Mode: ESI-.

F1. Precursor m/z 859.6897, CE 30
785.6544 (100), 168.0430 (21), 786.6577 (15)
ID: Fragment formulas: 785.6544 C45H90N2O6P-, 168.0430 C4H11NO4P-. [M+CH3COO]- of SM 41:1;O2, C46H93N2O6P. Observed at 17.3 min.

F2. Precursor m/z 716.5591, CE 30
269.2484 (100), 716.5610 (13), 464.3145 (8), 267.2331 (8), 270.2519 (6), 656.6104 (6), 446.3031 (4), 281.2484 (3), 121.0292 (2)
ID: Composition C40H79NO7P-; not identified further. Likely class: Glycerophospholipids. Observed at 17.1 min.

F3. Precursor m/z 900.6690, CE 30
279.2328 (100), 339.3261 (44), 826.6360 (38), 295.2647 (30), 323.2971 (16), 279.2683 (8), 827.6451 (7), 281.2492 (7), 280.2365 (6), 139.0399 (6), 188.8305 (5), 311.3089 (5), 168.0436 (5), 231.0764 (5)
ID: Level 3: PC 40:2 | C48H92NO8P | [M+CH3COO]-. Sum composition; the individual chains are not resolved. Observed at 17.2 min.

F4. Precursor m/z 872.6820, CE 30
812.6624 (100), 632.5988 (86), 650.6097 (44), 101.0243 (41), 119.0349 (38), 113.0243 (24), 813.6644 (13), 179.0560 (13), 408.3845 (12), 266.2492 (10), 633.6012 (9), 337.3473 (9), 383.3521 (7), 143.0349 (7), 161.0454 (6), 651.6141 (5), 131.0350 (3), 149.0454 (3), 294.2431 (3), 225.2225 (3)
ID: Assigned ions: 812.6624 C47H90NO9-, 650.6097 C41H80NO4-, 632.5988 C41H78NO3-, 101.0243 C4H5O3-. Ion C49H94NO11-, likely [M+CH3COO]- of C47H91NO9; structure open. Observed at 17.4 min.

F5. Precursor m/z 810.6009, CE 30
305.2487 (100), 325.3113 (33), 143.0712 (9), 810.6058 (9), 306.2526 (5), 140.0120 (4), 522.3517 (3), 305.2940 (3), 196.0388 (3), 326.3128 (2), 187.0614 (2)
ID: Peaks explained: 325.3113 C21H41O2-, 305.2487 C20H33O2-, 143.0712 C7H11O3-. PE 20:3_21:0, C46H86NO8P, [M-H]-; phosphatidylethanolamine by its class-specific fragments. Observed at 17.2 min.

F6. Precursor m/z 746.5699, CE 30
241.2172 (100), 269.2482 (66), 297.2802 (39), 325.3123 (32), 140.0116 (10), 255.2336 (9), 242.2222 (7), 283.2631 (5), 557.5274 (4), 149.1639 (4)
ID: [M-H]- of PE 36:0, C41H82NO8P (rule-based lipid annotation). Observed at 16.9 min.

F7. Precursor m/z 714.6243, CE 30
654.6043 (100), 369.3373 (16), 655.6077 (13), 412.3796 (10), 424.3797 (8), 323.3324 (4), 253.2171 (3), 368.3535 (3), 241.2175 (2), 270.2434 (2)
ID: Fragments: 654.6043 C40H80NO5-, 412.3796 C25H50NO3-, 369.3373 C23H45O3-. Composition C42H84NO7-; not identified further. Likely class: Sphingolipids. Observed at 17.3 min.

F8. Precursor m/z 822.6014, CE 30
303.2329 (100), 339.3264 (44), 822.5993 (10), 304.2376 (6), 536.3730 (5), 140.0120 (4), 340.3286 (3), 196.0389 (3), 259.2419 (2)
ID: Assigned ions: 536.3730 C27H55NO7P-, 339.3264 C22H43O2-, 303.2329 C20H31O2-, 140.0120 C2H7NO4P-. Lipid: PE 20:4_22:0 (C47H86NO8P, [M-H]-). Observed at 17.0 min.

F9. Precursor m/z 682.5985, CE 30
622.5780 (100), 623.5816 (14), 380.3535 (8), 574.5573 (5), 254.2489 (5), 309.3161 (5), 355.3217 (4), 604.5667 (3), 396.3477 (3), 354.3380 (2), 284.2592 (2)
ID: Fragment formulas: 622.5780 C39H76NO4-, 574.5573 C38H72NO2-, 380.3535 C24H46NO2-, 309.3161 C21H41O-, 254.2489 C16H32NO-. Composition C41H80NO6-; not identified further. Observed at 17.3 min.

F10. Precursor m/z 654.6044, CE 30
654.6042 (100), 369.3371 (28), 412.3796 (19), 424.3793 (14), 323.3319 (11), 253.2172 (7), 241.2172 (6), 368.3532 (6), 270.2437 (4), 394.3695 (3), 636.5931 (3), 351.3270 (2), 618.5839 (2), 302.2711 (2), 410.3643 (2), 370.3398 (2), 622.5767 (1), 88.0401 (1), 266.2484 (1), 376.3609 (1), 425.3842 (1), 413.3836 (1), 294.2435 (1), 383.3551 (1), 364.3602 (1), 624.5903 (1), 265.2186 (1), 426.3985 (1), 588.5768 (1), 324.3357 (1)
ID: Peaks explained: 424.3793 C26H50NO3-, 412.3796 C25H50NO3-, 369.3371 C23H45O3-. Composition C40H80NO5-; not identified further. Observed at 17.3 min.

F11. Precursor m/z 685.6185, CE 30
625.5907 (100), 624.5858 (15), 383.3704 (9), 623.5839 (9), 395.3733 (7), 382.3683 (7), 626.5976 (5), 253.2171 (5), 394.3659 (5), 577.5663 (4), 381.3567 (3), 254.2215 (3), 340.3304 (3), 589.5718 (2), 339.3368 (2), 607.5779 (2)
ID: Unknown. Observed at 17.3 min.

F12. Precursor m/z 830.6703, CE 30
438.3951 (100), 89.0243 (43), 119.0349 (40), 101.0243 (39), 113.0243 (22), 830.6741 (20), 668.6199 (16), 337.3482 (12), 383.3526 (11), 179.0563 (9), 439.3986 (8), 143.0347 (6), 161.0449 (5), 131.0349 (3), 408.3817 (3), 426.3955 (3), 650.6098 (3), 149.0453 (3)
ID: Peaks explained: 438.3951 C27H52NO3-, 119.0349 C4H7O4-, 101.0243 C4H5O3-, 89.0243 C3H5O3-. [M-H]- of HexCer 41:0;O4, C47H93NO10. Observed at 16.9 min.

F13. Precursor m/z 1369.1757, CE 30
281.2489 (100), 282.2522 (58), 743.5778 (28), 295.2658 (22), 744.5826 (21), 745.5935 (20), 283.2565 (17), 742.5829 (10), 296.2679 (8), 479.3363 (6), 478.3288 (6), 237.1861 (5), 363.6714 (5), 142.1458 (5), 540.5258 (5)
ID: Unknown. Observed at 17.2 min.

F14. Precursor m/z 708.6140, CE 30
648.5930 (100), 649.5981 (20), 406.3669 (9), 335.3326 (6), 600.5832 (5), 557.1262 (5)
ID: [M+CH3COO]- of Cer 41:2;O3, C41H79NO4. Observed at 17.3 min.

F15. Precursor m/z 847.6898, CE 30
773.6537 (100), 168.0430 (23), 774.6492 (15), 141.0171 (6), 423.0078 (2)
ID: Peaks explained: 773.6537 C44H90N2O6P-, 168.0430 C4H11NO4P-. [M+CH3COO]- of SM 40:0;O2, C45H93N2O6P. Observed at 17.2 min.

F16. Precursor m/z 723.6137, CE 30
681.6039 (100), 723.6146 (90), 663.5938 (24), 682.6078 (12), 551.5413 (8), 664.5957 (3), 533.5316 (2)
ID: Composition C44H83O7-; not identified further. Observed at 17.2 min.

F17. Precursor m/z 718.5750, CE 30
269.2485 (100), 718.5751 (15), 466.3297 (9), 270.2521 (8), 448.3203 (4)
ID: Peaks explained: 466.3297 C23H49NO6P-, 269.2485 C17H33O2-. Composition C40H81NO7P-; not identified further. Observed at 17.2 min.

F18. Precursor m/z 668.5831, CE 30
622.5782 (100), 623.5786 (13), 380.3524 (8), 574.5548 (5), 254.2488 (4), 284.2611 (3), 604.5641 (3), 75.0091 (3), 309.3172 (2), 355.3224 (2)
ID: Assigned ions: 622.5782 C39H76NO4-, 380.3524 C24H46NO2-. Composition C40H78NO6-; not identified further. Observed at 17.2 min.

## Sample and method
MS platform: Thermo Orbitrap ID-X Tribrid
Preparation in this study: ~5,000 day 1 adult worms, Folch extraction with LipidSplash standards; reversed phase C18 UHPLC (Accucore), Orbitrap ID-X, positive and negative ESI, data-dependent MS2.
Method: negative mode lipidomics, C18
Run type: pooled QC
Run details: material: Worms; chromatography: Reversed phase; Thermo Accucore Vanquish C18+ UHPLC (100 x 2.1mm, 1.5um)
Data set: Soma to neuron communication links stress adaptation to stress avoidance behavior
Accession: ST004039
